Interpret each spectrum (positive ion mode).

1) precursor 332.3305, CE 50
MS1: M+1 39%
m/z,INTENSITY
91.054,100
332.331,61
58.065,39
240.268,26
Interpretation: Ion formula C23H42N+; adduct and structure open. Class: Benzene and substituted derivatives. Observed at 9.7 min.
Peak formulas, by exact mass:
  332.331: precursor
  240.268: C16H34N+ loss of C7H8
  91.054: C7H7+
  58.065: C3H8N+

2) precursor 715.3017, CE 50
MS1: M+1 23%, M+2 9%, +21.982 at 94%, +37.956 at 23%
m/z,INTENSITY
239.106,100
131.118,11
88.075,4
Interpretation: No confident match or formula. Observed at 9.7 min.

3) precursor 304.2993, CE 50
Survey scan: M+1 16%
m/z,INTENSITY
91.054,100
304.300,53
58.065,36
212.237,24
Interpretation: [M]+ of C21H38N: Benzododecinium, CCCCCCCCCCCC[N+](C)(C)Cc1ccccc1, or an isomer much like it. Class: Benzene and substituted derivatives. Observed at 9.7 min.
Possible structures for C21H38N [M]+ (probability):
  Benzododecinium, CCCCCCCCCCCC[N+](C)(C)Cc1ccccc1 97%
  none of these 3%
Peak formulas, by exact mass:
  304.300: precursor
  212.237: C14H30N+ loss of C7H8
  91.054: C7H7+
  58.065: C3H8N+

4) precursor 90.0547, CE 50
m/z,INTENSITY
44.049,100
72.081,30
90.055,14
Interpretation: Likely formula C3H7NO2 ([M+H]+, ion C3H8NO2+). Class: Carboxylic acids and derivatives. Observed at 9.7 min.
Possible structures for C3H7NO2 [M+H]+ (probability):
  Alanine, CC(N)C(=O)O 26%
  Sarcosine, CNCC(=O)O 13%
  none of these 61%
Peak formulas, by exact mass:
  90.055: precursor
  44.049: C2H6N+ loss of CH2O2

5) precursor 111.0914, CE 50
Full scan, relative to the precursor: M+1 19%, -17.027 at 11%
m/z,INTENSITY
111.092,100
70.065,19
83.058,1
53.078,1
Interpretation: Ion formula C6H11N2+; adduct and structure open. Observed at 9.7 min.
Peak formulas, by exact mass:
  111.092: precursor
  70.065: C4H8N+ loss of C2H3N

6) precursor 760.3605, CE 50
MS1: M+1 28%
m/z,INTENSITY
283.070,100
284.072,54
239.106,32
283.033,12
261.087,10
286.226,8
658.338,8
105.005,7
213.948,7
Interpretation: Unknown. Observed at 9.6 min.

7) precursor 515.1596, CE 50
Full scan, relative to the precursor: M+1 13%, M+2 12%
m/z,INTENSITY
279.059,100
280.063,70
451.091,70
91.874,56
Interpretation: Ion formula C16H36KN4O8S2+; adduct and structure open. This ion alone may not settle the call. Observed at 9.7 min.
Peak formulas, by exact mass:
  280.063: C13H14NO4S+

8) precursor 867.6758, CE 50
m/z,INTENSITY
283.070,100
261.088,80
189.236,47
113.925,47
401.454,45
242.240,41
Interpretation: Not annotated. Observed at 9.7 min.

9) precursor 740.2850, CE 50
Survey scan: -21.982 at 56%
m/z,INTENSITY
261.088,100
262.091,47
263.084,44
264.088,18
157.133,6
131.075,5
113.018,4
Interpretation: Unknown. Observed at 9.6 min.

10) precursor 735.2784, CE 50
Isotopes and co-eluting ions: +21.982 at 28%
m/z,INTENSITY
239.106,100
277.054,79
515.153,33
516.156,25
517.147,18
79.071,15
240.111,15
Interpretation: No annotation. Observed at 9.7 min.

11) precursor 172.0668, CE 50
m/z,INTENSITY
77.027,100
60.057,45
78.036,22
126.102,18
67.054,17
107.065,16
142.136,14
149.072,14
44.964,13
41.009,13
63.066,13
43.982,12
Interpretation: Not annotated. Observed at 9.7 min.

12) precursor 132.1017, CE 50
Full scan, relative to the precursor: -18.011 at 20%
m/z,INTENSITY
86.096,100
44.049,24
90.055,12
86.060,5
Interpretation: Likely formula C6H13NO2 ([M+H]+, ion C6H14NO2+). Class: Carboxylic acids and derivatives. Observed at 9.7 min.
Possible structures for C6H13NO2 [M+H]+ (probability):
  Leucine, CC(C)CC(N)C(=O)O 34%
  none of these 66%
Peak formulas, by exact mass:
  90.055: C3H8NO2+ loss of C3H6
  86.096: C5H12N+ loss of CH2O2
  86.060: C4H8NO+ loss of C2H6O
  44.049: C2H6N+ loss of C4H8O2

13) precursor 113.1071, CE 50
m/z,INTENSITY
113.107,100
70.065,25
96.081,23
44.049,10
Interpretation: Ion formula C6H13N2+; adduct and structure open. Observed at 9.7 min.
Possible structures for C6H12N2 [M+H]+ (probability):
  2,4,5-trimethyl-2,3-dihydro-1H-imidazole, CC1=C(C)NC(C)N1 6%
  5,6-dimethyl-1,2,3,6-tetrahydropyrazine, CC1=NCCNC1C 6%
  1,2,3,6,7,8-hexahydro-1,4-diazocine, C1=NCCNCCC1 6%
  1-[(2R)-pyrrolidin-2-yl]ethanimine, CC(=N)C1CCCN1 3%
  none of these 79%
Peak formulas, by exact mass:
  113.107: precursor
  96.081: C6H10N+ loss of NH3
  70.065: C4H8N+ loss of C2H5N
  44.049: C2H6N+ loss of C4H7N

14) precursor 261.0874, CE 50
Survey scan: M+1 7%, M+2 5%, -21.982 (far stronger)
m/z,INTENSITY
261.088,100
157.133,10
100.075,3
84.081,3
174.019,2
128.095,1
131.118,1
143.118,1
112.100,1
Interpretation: Best structure, with high confidence: 4-(2-Hydroxyethyl)-1-piperazineethanesulfonic acid, O=S(=O)(O)CCN1CCN(CCO)CC1 (C8H18N2O4S, [M+Na]+). Class: Diazinanes. Observed at 9.7 min.
Possible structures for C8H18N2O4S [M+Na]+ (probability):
  4-(2-Hydroxyethyl)-1-piperazineethanesulfonic acid, O=S(=O)(O)CCN1CCN(CCO)CC1 98%
  none of these 2%
Peak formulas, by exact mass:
  261.088: precursor
  174.019: C4H9NNaO3S+ loss of C4H9NO
  157.133: C8H17N2O+ (piece *CCN1CCN(CCO)CC1)
  143.118: C7H15N2O+ (piece *CN1CCN(CCO)CC1)
  131.118: C6H15N2O+ (piece *N1CCN(CCO)CC1)
  100.075: C5H10NO+ loss of C3H8NNaO3S
  84.081: C5H10N+ loss of C3H8NNaO4S

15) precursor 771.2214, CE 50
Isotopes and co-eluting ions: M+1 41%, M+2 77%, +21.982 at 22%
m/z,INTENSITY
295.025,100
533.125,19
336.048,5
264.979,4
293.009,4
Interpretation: No confident match or formula. Observed at 9.6 min.

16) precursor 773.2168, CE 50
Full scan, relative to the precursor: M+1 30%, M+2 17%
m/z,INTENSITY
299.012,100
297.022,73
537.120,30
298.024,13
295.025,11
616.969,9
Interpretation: No annotation. Observed at 9.7 min.

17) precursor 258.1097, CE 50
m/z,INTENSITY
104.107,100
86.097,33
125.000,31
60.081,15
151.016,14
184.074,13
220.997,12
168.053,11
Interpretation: Level 2: Glycero-3-phosphocholine | C8H20NO6P | [M+H]+ | C[N+](C)(C)CCOP(=O)([O-])OCC(O)CO. Belongs to Glycerophospholipids. Observed at 9.7 min.
Peak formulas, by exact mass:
  184.074: C5H15NO4P+ loss of C3H6O2
  125.000: C2H6O4P+ loss of C6H15NO2
  104.107: C5H14NO+ loss of C3H7O5P
  86.097: C5H12N+ loss of C3H9O6P
  60.081: C3H10N+ loss of C5H11O6P

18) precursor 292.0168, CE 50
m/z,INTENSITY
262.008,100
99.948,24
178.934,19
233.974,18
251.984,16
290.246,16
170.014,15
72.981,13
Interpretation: No annotation. Observed at 9.7 min.

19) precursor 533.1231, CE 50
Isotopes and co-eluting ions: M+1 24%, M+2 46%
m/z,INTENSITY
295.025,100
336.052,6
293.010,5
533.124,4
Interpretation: No confident match or formula. Observed at 9.7 min.

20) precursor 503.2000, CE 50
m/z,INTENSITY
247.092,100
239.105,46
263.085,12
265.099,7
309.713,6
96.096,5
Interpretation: No confident match or formula. Observed at 9.6 min.

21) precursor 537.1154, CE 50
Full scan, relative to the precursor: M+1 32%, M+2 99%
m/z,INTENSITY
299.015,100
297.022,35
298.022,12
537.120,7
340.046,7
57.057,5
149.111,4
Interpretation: Unassigned. Observed at 9.6 min.

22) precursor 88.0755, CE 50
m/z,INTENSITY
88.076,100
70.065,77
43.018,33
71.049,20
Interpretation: Ion formula C4H10NO+; adduct and structure open. May be an in-source fragment. Observed at 9.7 min.
Peak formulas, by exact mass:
  88.076: precursor
  71.049: C4H7O+ loss of NH3
  70.065: C4H8N+ loss of H2O
  43.018: C2H3O+ loss of C2H7N

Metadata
Organism or sample type: Homo sapiens (uninfected)
Acquired on: Thermo Orbitrap Exploris 240
Health: uninfected
Material: red blood cells
Treatment: vehicle (DMSO)
Time: 8 h
This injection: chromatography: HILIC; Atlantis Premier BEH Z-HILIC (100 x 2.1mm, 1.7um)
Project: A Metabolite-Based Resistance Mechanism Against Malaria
